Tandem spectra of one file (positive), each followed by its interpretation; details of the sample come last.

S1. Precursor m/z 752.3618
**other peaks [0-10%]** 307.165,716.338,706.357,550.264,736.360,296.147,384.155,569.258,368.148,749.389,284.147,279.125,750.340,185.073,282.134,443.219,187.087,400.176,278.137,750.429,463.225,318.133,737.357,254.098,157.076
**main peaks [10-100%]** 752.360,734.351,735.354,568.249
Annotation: Best formula C35H48F3N7O8 as [M+H]+; not identified further. RT 2.4 min.
Fragment ions: m/z 752.360 C35H49F3N7O8+ precursor | m/z 734.351 C35H47F3N7O7+ (H2O lost) | m/z 716.338 C35H45F3N7O6+ (2 H2O lost) | m/z 706.357 C34H47F3N7O6+ (CH2O2 lost) | m/z 157.076 C10H9N2+

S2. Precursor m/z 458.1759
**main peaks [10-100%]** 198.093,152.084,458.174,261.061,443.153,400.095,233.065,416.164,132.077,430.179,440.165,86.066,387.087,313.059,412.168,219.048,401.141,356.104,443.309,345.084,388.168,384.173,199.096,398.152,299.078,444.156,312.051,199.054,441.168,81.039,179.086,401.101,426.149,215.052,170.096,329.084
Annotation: Level 4: C21H21F2N7O3 | [M+H]+. RT 5.2 min.
Fragment ions: m/z 458.174 C21H22F2N7O3+ precursor | m/z 443.153 C20H19F2N7O3+• | m/z 440.165 C21H20F2N7O2+ (H2O lost) | m/z 430.179 C20H22F2N7O2+ (CO lost) | m/z 426.149 C20H18F2N7O2+ (CH4O lost) | m/z 416.164 C19H20F2N7O2+ (C2H2O lost) | m/z 412.168 C20H20F2N7O+ (CH2O2 lost) | m/z 401.141 C20H19F2N4O3+ (CH3N3 lost) | m/z 400.095 C17H12F2N7O3+ (C4H10 lost) | m/z 398.152 C19H18F2N7O+ (C2H4O2 lost) | m/z 387.087 C16H11F2N7O3+• | m/z 384.173 C19H20F2N7+ (C2H2O3 lost) | m/z 356.104 C19H11FN7+ (C2H11FO3 lost) | m/z 313.059 C14H8FN5O3+• | m/z 261.061 C9H7N7O3+• | m/z 219.048 C10H5F2N4+ | m/z 215.052 C10H9F2O3+ | m/z 152.084 C4H11FN3O2+ | m/z 132.077 C4H10N3O2+

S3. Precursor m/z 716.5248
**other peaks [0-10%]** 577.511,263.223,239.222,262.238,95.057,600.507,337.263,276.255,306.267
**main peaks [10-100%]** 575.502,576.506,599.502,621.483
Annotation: Level 3: PE 34:2 | C39H74NO8P | [M+H]+. RT 6.9 min.
Fragment ions: m/z 621.483 C34H70O7P+ (C5H5NO lost) | m/z 575.502 C37H67O4+ (C2H8NO4P lost) | m/z 276.255 C15H34NO3+ | m/z 263.223 C14H31O4+ | m/z 262.238 C14H32NO3+

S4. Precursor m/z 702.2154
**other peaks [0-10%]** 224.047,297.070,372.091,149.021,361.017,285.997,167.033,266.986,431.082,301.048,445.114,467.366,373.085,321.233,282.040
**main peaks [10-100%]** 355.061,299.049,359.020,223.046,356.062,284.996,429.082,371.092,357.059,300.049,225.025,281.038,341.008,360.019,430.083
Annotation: C30H35F3N3O13+ fits the precursor and fragments; [M+H]+ of C30H34F3N3O13. Structure not assigned. RT 6.9 min.
Fragment ions: m/z 223.046 C8H8F3NO3+• | m/z 167.033 C8H7O4+ | m/z 149.021 C6H4F3O+

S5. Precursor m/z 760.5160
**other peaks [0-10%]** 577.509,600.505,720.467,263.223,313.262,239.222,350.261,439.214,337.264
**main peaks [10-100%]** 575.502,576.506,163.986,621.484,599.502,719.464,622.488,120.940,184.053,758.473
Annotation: Level 3: PS 34:2 | C40H74NO10P | [M+H]+. RT 9.2 min.
Fragment ions: m/z 621.484 C34H70O7P+ (C6H5NO3 lost) | m/z 599.502 C39H67O4+ (CH8NO6P lost) | m/z 575.502 C37H67O4+ (C3H8NO6P lost)

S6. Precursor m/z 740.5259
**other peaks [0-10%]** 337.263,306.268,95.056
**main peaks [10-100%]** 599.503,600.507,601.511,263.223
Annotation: [M+H]+ of PE 36:4, C41H74NO8P (rule-based lipid annotation). RT 9.2 min.
Fragment ions: m/z 599.503 C39H67O4+ (C2H8NO4P lost) | m/z 263.223 C14H31O4+

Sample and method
Organism: Clitocybe fragrans
Mass spectrometer: impact HD
Study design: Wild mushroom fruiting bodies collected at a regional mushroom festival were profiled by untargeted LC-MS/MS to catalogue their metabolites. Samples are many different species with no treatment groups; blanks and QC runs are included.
Sample metadata: extract: methanol; setting: wild collected, mushroom festival, rural; material: mushroom fruiting body tissue
Study: Mount Pisgah Mushrooms 2019 Samples
